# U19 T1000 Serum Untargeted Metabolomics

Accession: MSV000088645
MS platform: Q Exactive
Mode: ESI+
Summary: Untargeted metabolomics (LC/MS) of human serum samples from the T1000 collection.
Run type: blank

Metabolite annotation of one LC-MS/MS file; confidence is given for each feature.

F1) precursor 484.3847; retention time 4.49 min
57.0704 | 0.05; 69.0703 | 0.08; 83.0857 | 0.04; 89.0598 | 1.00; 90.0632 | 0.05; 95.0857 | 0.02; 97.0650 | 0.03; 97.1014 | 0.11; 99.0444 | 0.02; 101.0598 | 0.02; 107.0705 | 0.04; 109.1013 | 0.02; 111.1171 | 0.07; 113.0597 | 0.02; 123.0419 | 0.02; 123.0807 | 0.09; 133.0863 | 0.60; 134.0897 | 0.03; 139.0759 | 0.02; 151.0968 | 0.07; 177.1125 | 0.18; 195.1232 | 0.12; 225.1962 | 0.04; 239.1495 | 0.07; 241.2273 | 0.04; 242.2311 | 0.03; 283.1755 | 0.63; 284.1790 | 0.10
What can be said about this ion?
Fragments: 283.1755 C12H27O7+, 177.1125 C8H17O4+, 133.0863 C6H13O3+, 89.0598 C4H9O2+. C24H54NO8+; most likely C24H50O8 as [M+NH4]+. No structure assigned.
Structure candidates for C24H50O8 [M+NH4]+, most likely first: OCCCCCCCCCCCCOCCOCCOCCOCCOCCOCCO: 26%; CCCCCCCCCCC(O)COCCOCCOCCOCCOCCOCCO: 6%; something else: 68%

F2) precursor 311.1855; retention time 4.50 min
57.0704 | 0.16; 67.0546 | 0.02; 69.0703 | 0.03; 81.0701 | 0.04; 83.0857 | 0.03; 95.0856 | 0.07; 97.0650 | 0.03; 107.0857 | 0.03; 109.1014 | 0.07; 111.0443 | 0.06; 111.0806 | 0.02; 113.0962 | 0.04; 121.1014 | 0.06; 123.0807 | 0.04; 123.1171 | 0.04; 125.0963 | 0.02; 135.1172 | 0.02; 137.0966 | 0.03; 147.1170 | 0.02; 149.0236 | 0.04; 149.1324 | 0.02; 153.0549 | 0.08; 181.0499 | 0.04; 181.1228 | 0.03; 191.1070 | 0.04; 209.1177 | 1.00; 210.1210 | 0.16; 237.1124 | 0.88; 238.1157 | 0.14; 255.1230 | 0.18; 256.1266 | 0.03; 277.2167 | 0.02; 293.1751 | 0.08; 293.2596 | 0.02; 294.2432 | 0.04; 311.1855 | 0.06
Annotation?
Main product ions: 255.1230 C13H19O5+, 237.1124 C13H17O4+, 209.1177 C12H17O3+. Ion formula C17H27O5+; adduct and structure open.

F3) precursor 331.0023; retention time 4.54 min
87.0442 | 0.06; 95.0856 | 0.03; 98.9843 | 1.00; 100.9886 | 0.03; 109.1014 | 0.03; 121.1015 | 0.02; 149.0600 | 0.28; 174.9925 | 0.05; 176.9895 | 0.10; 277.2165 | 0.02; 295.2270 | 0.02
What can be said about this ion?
Not annotated.

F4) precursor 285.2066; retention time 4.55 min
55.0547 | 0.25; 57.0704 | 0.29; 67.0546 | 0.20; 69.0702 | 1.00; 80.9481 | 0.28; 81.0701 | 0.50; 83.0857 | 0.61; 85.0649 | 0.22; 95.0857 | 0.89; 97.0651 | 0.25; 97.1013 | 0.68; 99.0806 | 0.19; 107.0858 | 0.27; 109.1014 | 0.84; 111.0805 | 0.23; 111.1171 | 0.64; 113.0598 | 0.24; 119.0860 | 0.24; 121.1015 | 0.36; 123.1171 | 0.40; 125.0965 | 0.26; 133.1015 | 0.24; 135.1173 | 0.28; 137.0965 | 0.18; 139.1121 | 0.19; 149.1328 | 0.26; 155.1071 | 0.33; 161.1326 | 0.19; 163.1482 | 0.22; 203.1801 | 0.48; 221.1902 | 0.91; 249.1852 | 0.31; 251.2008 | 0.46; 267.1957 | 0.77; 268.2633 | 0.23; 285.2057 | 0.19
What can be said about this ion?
Fragment formulas: 221.1902 C15H25O+, 69.0702 C5H9+. Ion formula C16H29O4+; adduct and structure open.

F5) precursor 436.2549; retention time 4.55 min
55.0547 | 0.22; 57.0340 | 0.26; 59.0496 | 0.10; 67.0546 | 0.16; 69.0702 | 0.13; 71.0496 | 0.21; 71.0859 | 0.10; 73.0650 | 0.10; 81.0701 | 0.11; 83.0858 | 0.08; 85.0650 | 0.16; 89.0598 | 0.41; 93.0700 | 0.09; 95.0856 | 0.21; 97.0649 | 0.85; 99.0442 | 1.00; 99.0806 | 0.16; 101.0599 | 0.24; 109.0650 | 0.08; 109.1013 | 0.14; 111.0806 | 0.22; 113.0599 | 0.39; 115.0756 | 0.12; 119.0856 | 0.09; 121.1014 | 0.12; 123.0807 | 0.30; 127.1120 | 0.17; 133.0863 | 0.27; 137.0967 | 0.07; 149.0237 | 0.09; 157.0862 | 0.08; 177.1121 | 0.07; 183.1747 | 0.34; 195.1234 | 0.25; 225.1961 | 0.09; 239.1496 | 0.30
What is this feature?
C20H38NO9+; most likely C20H34O9 as [M+NH4]+. No structure assigned.

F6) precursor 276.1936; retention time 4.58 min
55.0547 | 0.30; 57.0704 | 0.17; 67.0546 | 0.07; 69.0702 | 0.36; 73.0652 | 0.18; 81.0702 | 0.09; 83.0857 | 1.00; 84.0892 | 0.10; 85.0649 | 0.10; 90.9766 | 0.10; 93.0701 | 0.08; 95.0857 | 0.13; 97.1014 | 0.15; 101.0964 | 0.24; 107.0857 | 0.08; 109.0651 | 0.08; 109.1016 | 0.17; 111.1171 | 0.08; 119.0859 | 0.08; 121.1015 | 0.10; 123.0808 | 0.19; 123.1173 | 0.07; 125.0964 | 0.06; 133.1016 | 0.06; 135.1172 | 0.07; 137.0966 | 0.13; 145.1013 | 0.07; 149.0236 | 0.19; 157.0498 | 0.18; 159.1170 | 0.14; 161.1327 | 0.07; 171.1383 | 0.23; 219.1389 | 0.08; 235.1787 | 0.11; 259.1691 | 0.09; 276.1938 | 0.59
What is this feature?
Ion formula C15H27NNaO2+; adduct and structure open. This ion alone may not settle the call.

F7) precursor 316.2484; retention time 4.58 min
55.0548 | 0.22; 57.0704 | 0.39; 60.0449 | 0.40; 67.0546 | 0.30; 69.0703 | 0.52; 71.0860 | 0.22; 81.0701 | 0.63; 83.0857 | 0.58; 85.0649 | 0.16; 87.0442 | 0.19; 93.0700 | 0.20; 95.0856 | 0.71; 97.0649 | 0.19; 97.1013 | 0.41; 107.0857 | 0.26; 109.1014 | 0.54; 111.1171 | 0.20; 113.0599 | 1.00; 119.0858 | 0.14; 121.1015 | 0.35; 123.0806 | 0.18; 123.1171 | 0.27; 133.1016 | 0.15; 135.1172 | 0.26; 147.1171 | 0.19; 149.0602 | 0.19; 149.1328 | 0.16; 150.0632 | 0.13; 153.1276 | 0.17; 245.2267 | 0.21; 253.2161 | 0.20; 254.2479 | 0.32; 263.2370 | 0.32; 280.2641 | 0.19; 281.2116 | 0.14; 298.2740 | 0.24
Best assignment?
Main product ions: 113.0599 C6H9O2+, 95.0856 C7H11+. Ion formula C17H34NO4+; adduct and structure open.

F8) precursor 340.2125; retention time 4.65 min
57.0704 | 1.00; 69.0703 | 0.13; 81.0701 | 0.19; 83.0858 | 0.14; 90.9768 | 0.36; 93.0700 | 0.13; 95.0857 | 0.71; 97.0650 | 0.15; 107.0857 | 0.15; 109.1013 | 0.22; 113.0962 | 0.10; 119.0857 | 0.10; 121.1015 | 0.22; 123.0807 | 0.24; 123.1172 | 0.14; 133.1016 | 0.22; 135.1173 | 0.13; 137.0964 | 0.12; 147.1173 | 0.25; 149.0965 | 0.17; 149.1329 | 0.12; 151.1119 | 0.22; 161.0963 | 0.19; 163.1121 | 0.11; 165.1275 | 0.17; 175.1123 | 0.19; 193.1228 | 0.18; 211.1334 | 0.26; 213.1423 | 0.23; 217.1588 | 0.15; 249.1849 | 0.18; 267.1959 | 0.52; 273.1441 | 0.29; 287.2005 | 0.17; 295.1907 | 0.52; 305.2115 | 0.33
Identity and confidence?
Peaks explained: 295.1907 C17H27O4+, 267.1959 C16H27O3+, 211.1334 C12H19O3+, 147.1173 C11H15+, 95.0857 C7H11+, 57.0704 C4H9+. Ion formula C18H30NO5+; adduct and structure open.
